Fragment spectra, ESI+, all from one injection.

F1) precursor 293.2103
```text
151.1113 100% C10H15O+
177.1269 66% C12H17O+
71.0854 46% C5H11+
293.2107 44% C18H29O3+ precursor
99.0802 43% C6H11O+
257.0801 34%
161.0956 23% C11H13O+
275.1998 20% C18H27O2+
159.1163 13% C12H15+
95.0852 13% C7H11+
```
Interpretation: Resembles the [M+H]+ spectrum of FA 18:3;O (m/z 295.2268); the precursor differs by -H2. Ion C18H29O3+, neutral C18H28O3. The link is tentative. Retention time: 323 s.

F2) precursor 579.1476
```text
579.1475 100% C30H27O12+ precursor
502.1241 97% C28H22O9+•
561.1370 28% C30H25O11+
455.1108 26% C27H19O7+
501.1164 18% C28H21O9+
503.1274 16%
483.1058 16% C28H19O8+
169.0490 13% C8H9O4+
459.1061 10% C26H19O8+
183.0647 10% C9H11O4+
```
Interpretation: Likely formula C30H26O12 ([M+H]+, ion C30H27O12+). Retention time: 324 s.

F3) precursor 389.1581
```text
303.0853 100% C16H15O6+
261.0750 72% C14H13O5+
257.0801 61% C15H13O4+
243.0645 58% C14H11O4+
233.0802 45% C13H13O4+
285.0748 44% C16H13O5+
275.0906 41% C15H15O5+
260.0671 26% C14H12O5+•
215.0697 17% C13H11O3+
389.1543 14% C21H25O7+ precursor
```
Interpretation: Composition C21H25O7+; not identified further. Retention time: 325 s.

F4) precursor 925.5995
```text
285.1840 100% C19H25O2+
463.3040 80% C27H43O6+
445.2934 73% C27H41O5+
191.1061 67% C12H15O2+
267.1737 56% C19H23O+
225.1632 40% C17H21+
249.1633 28% C19H21+
303.1947 25% C19H27O3+
387.2513 22% C24H35O4+
173.0957 16% C12H13O+
```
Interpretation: Composition C54H85O12+; not identified further. Likely class: Steroids and steroid derivatives. Retention time: 326 s.

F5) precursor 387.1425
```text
301.0697 100% C16H13O6+
387.1421 51% C21H23O7+ precursor
369.1317 33% C21H21O6+
259.0594 20% C14H11O5+
273.0751 15% C15H13O5+
325.1425 13% C20H21O4+
255.0644 13% C15H11O4+
343.1164 12% C19H19O6+
302.0733 10%
214.1069 9%
```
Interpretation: Composition C21H23O7+; not identified further. Retention time: 328 s.

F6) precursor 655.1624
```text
455.0961 100% C23H19O10+
377.0642 93% C21H13O7+
655.1635 73% C32H31O15+ precursor
169.0490 50% C8H9O4+
183.0647 49% C9H11O4+
141.0542 33% C7H9O3+
577.1320 32% C30H25O12+
193.0491 28% C10H9O4+
595.1426 24% C30H27O13+
123.0437 22% C7H7O2+
```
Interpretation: Likely formula C32H30O15 ([M+H]+, ion C32H31O15+). Retention time: 329 s.

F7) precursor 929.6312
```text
305.2100 100% C19H29O3+
287.1997 88% C19H27O2+
465.3195 83% C27H45O6+
447.3091 55% C27H43O5+
616.3654 30%
617.3682 26% C35H53O9+
269.1895 17% C19H25O+
466.3233 15%
389.2668 13% C24H37O4+
306.2138 10%
```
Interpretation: Composition C54H89O12+; not identified further. Likely class: Steroids and steroid derivatives. Retention time: 330 s.

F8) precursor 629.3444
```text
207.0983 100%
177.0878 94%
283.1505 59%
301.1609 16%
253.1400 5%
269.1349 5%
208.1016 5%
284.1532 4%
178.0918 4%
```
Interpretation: No confident match or formula. Retention time: 332 s.

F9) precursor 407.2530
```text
231.1373 100% C15H19O2+
131.0852 57% C10H11+
133.0281 47% C8H5O2+
160.0964 25% C7H14NO3+
371.1837 24%
114.0910 22% C6H12NO+
145.1007 20% C11H13+
161.0592 18% C10H9O2+
179.1060 17% C11H15O2+
213.1266 17% C15H17O+
```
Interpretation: Composition C22H35N2O5+; not identified further. Retention time: 334 s.

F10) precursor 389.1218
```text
327.1215 100% C19H19O5+
309.1111 75% C19H17O4+
389.1206 46% C20H21O8+ precursor
297.1110 28% C18H17O4+
343.1162 23% C19H19O6+
231.1374 18%
131.0852 17% C10H11+
133.0280 16% C8H5O2+
303.0852 14% C16H15O6+
328.1250 13%
```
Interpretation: Composition C20H21O8+; not identified further. Retention time: 334 s.

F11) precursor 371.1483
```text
353.1367 100% C21H21O5+
371.1464 98% C21H23O6+ precursor
147.0648 34% C6H11O4+
205.0853 29% C12H13O3+
341.1002 28% C19H17O6+
129.0543 27% C6H9O3+
271.0956 22% C16H15O4+
299.1268 22% C18H19O4+
177.0903 21% C11H13O2+
327.1214 21% C19H19O5+
```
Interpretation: Ion formula probably C21H23O6+. Retention time: 337 s.

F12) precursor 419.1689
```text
359.1477 100% C20H23O6+
387.1425 84% C21H23O7+
369.1320 22% C21H21O6+
125.0958 18% C8H13O+
419.1745 15%
360.1510 14%
388.1459 13%
217.0490 8% C12H9O4+
73.0647 6% C4H9O+
265.0698 5% C13H13O6+
```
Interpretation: Likely formula C22H26O8 ([M+H]+, ion C22H27O8+). Retention time: 339 s.

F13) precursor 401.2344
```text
105.0002 100% C3H5O2S+
81.0697 77% C6H9+
95.0853 72% C7H11+
83.0853 60% C6H11+
67.0542 53% C5H7+
86.9897 46% C3H3OS+
279.2309 41% C18H31O2+
109.1009 31% C8H13+
123.1165 23% C9H15+
58.9951 21% C2H3S+
```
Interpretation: C21H37O5S+ fits the precursor and fragments; [M+H]+ of C21H36O5S. Structure not assigned. Retention time: 341 s.

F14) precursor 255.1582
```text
223.1322 100% C13H19O3+
57.0700 77% C4H9+
181.1217 63% C11H17O2+
195.1374 53% C12H19O2+
139.0750 53% C8H11O2+
205.1218 45% C13H17O2+
85.0645 14% C5H9O+
109.0645 14% C7H9O+
97.0645 13% C6H9O+
163.1111 12% C11H15O+
```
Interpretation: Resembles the [M+H]+ spectrum of Methyl jasmonate (CCC=CCC1C(=O)CCC1CC(=O)OC, m/z 225.1485); the precursor differs by +CH2O. Likely C14H22O4, observed as [M+H]+. Treat the relationship as a lead only. Retention time: 349 s.

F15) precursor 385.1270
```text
301.0696 100% C16H13O6+
125.0957 79% C8H13O+
367.1164 67% C21H19O6+
385.1280 24% C21H21O7+ precursor
214.1069 16%
107.0853 12% C8H11+
368.2575 12%
302.0728 11%
368.1181 10%
339.1215 10% C20H19O5+
```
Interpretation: Composition C21H21O7+; not identified further. Retention time: 349 s.

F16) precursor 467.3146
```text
109.0646 100% C7H9O+
81.0697 61% C6H9+
311.1996 23% C21H27O2+
449.3044 17% C30H41O3+
467.3158 13% C30H43O4+ precursor
339.2310 13% C23H31O2+
79.0541 9% C6H7+
184.0729 8%
104.1068 7%
111.0801 7% C7H11O+
```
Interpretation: Composition C30H43O4+; not identified further. Retention time: 352 s.

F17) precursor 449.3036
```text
109.0646 100% C7H9O+
81.0697 53% C6H9+
311.1997 23% C21H27O2+
449.3043 22% C30H41O3+ precursor
339.2307 19% C23H31O2+
245.1166 13% C15H17O3+
431.2932 10% C30H39O2+
79.0541 8% C6H7+
121.1009 7% C9H13+
119.0853 7% C9H11+
```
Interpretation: Ion formula probably C30H41O3+. May be an in-source fragment of F16. Retention time: 352 s.

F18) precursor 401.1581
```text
401.1580 100% C22H25O7+ precursor
341.1372 62% C20H21O5+
383.1476 11% C22H23O6+
342.1414 10%
315.0854 9% C17H15O6+
300.0619 6%
95.0853 4% C7H11+
327.1220 4% C19H19O5+
81.0697 4% C6H9+
67.0542 3% C5H7+
```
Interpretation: Likely formula C22H24O7 ([M+H]+, ion C22H25O7+). Retention time: 353 s.

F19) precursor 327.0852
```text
285.0385 100% C15H9O6+
327.0851 36% C18H15O6+ precursor
286.0422 11%
298.0461 7%
271.0594 4%
```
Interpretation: Likely formula C18H14O6 ([M+H]+, ion C18H15O6+). Retention time: 354 s.

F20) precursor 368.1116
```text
285.0385 100% C15H9O6+
368.1126 81% C20H18NO6+ precursor
327.0851 14% C18H15O6+
286.0419 10%
293.2100 4%
```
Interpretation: Composition C20H18NO6+; not identified further. This ion alone may not settle the call. Retention time: 354 s.

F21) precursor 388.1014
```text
360.1065 100% C18H18NO7+
388.1014 90% C19H18NO8+ precursor
300.0492 16% C15H10NO6+
361.1100 12%
369.1315 9%
314.1012 6% C17H16NO5+
342.0960 6% C18H16NO6+
304.0443 5% C14H10NO7+
325.1423 4%
214.1067 4%
```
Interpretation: The ion is best explained as C19H18NO8+. Retention time: 359 s.

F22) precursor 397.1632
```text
354.1448 100% C21H22O5+•
397.1626 27% C23H25O6+ precursor
355.1481 15%
119.0852 15% C9H11+
353.1371 14% C21H21O5+
325.1064 5% C19H17O5+
307.0950 4% C19H15O4+
336.1342 4%
```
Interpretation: Ion formula probably C23H25O6+. Retention time: 360 s.

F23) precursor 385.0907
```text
367.0798 100% C20H15O7+
315.0490 45% C16H11O7+
301.0338 24% C15H9O7+
214.1069 22%
71.0490 15% C4H7O+
368.0826 15%
368.2574 14%
170.1171 11%
173.1317 8%
284.2578 8%
```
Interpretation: Composition C20H17O8+; not identified further. Retention time: 362 s.

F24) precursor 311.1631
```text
117.0695 100% C9H9+
105.0696 79% C8H9+
95.0489 65% C6H7O+
129.0695 64% C10H9+
79.0540 63% C6H7+
91.0540 59% C7H7+
131.0852 55% C10H11+
71.0490 47%
97.0645 40% C6H9O+
167.0850 30% C13H11+
```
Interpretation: Level 3: related to the [M+H]+ ion of Drospirenone, CC12CCC(=O)C=C1C1CC1C1C2CCC2(C)C1C1CC1C21CCC(=O)O1, with -C4H8 (-56.0626 Da). That gives C20H22O3 ([M+H]+). The link is tentative. Retention time: 362 s.

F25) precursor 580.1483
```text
580.1509 100% C25H20F2N9O6+ precursor
354.1439 73%
353.1370 66%
169.0490 57% C8H9O4+
501.1166 54% C24H16FN7O5+•
183.0646 41% C9H11O4+
377.0641 34% C14H10FN6O6+
561.1367 33%
123.0437 29% C7H7O2+
502.1201 27% C22H16N9O6+
```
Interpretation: Precursor ion composition C25H20F2N9O6+; no structure assigned. Retention time: 370 s.

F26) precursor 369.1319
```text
301.0698 100% C16H13O6+
369.1321 76% C21H21O6+ precursor
69.0698 27% C5H9+
300.0618 9%
302.0732 9%
273.0747 8% C15H13O5+
313.0696 7% C17H13O6+
299.0548 6% C16H11O6+
285.0750 6% C16H13O5+
351.1217 6% C21H19O5+
```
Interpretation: Composition C21H21O6+; not identified further. Retention time: 372 s.

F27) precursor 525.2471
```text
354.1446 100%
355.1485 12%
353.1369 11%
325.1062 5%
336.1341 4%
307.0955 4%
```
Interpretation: Not annotated. Retention time: 377 s.

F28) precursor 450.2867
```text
279.2311 100% C18H31O2+
105.0002 93% C3H5O2S+
95.0853 67% C7H11+
81.0697 66% C6H9+
83.0853 54% C6H11+
67.0542 37% C5H7+
205.0887 35% C9H17O3S+
109.1009 34% C8H13+
310.1063 33%
86.9896 33% C3H3OS+
```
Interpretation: Likely formula C22H40O6S ([M+NH4]+, ion C22H44NO6S+). Retention time: 378 s.

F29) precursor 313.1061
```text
313.1060 100% C18H17O5+ precursor
285.1112 25% C17H17O4+
57.0700 4% C4H9+
256.0722 3% C15H12O4+•
71.0854 3%
95.0853 2% C7H11+
286.1146 2%
242.0926 2%
284.0674 2%
81.0697 2% C6H9+
```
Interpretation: Composition C18H17O5+; not identified further. Retention time: 381 s.

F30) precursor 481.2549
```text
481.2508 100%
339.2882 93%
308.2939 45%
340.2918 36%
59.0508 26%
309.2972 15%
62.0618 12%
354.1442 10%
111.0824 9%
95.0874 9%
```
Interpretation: No confident match or formula. Retention time: 394 s.

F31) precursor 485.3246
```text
111.0801 100% C7H11O+
313.1789 92% C20H25O3+
313.2728 43% C19H37O3+
425.3056 31% C28H41O3+
315.1946 27% C20H27O3+
95.0853 25% C7H11+
81.0697 21% C6H9+
295.1687 21% C20H23O2+
97.1009 20% C7H13+
407.2946 19% C28H39O2+
```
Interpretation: Composition C30H45O5+; not identified further. Retention time: 397 s.

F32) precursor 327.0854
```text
285.0386 100% C15H9O6+
327.0852 35% C18H15O6+ precursor
286.0424 10%
298.0464 6%
81.0696 4%
76.0391 4%
95.0853 4%
62.0601 3%
271.0595 3%
69.0698 3%
```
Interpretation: Likely formula C18H14O6 ([M+H]+, ion C18H15O6+). Retention time: 406 s.

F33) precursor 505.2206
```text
354.1450 100% C21H22O5+•
353.1372 14% C21H21O5+
355.1484 11%
325.1064 6% C19H17O5+
336.1342 5%
307.0958 4% C19H15O4+
336.2884 4%
505.2178 3% C30H33O7+ precursor
```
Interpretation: Ion formula probably C30H33O7+. Retention time: 408 s.

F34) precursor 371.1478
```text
353.1372 100% C21H21O5+
371.1475 25% C21H23O6+ precursor
354.1406 13%
125.0958 10% C8H13O+
325.1419 6% C20H21O4+
97.1010 6% C7H13+
339.1214 6% C20H19O5+
324.0981 5%
55.0544 4%
```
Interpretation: Composition C21H23O6+; not identified further. Retention time: 415 s.

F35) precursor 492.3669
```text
306.2782 100% C20H36NO+
324.2885 45% C20H38NO2+
181.0854 37% C10H13O3+
276.2679 27% C19H34N+
492.3676 19% C29H50NO5+ precursor
288.2678 19% C20H34N+
125.0957 16% C8H13O+
74.0599 14% C3H8NO+
81.0697 13% C6H9+
60.0445 12% C2H6NO+
```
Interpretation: Ion formula probably C29H50NO5+. Retention time: 420 s.

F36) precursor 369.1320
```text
369.1316 100% C21H21O6+ precursor
313.0691 15% C17H13O6+
297.0748 6% C17H13O5+
340.0926 6% C19H16O6+•
312.0939 5%
325.0696 3% C18H13O6+
341.1370 3% C20H21O5+
351.1212 3% C21H19O5+
327.0850 3% C18H15O6+
285.0749 3% C16H13O5+
```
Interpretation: Composition C21H21O6+; not identified further. Retention time: 422 s.

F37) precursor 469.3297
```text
433.3084 100% C30H41O2+
451.3198 77% C30H43O3+
111.0802 58% C7H11O+
109.1010 48% C8H13+
279.2094 41% C21H27+
95.0853 38% C7H11+
107.0852 34% C8H11+
469.3353 34% C30H45O4+ precursor
125.0594 33% C7H9O2+
173.1318 29% C13H17+
```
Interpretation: Composition C30H45O4+; not identified further. Retention time: 423 s.

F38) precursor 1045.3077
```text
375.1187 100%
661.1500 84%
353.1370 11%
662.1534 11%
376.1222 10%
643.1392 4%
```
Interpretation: Not annotated. Retention time: 428 s.

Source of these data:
Source: Alternaria
Instrument: Q Exactive
Run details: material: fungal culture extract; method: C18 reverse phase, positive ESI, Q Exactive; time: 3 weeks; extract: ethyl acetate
Project: Chemical and Genetic Fungal Diversity
